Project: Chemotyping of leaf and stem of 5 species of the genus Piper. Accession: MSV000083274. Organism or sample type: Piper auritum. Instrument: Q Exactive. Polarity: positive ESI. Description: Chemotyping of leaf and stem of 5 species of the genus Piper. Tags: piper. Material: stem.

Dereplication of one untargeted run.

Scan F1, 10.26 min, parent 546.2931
263.1391 [100.0] C14H19N2O3+, 70.0658 [45.8] C4H8N+, 546.2928 [37.8] precursor, 167.0816 [34.5] C8H11N2O2+, 185.0923 [20.8] C8H13N2O3+
266.1499 [18.4] C13H20N3O3+, 72.0815 [17.9] C4H10N+, 284.1605 [16.9] C13H22N3O4+, 362.2073 [5.7] C19H28N3O4+ (loss of C8H12N2O3), 157.0976 [5.4] C7H13N2O2+
Which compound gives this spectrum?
C27H40N5O7+; most likely C27H39N5O7 as [M+H]+. No structure assigned. Class: Polypeptides.
Ranked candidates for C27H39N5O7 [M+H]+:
CC(C)C(NC(=O)C1CCCN1C(=O)C(N)CO)C(=O)N1CCCC1C(=O)NC(Cc1ccccc1)C(=O)O (in silico) (0.15)
none of these (0.85)

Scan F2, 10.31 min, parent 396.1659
176.0833 [100.0] C11H12O2+•, 151.0755 [55.9] C9H11O2+, 193.0496 [29.8] C10H9O4+, 343.1177 [28.6] C19H19O6+ (loss of 2 H2O + NH3), 331.1176 [27.7] C18H19O6+ (loss of CH7NO2)
313.1071 [24.9] C18H17O5+ (loss of CH9NO3), 164.0832 [16.7] C10H12O2+•, 193.0860 [14.9] C11H13O3+, 361.1282 [12.6] C19H21O7+ (loss of H2O + NH3), 149.0598 [10.3] C9H9O2+
162.0675 [6.3], 223.0599 [6.2] C11H11O5+ (loss of C8H15NO3), 325.1070 [4.6] C19H17O5+ (loss of H9NO3), 161.0595 [4.4] C10H9O2+, 205.0499 [3.8]
312.0988 [3.3], 165.0912 [3.2]
Identity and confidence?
C19H26NO8+; most likely C19H22O8 as [M+NH4]+. No structure assigned.
Ranked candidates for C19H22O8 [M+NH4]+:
COc1ccc(C(O)C(CO)Oc2ccc(C(=O)O)cc2OC)cc1OC (in silico) (0.14)
none of these (0.86)

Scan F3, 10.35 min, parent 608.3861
89.0602 [100.0] C4H9O2+, 133.0860 [62.2] C6H13O3+, 591.3585 [28.2], 177.1125 [20.5] C8H17O4+, 608.3865 [15.5] precursor
87.0445 [11.8] C4H7O2+
Which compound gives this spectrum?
C26H54O14, [M+NH4]+: HO-PEG13-OH or an isomer (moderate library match). OCCOCCOCCOCCOCCOCCOCCOCCOCCOCCOCCOCCOCCO
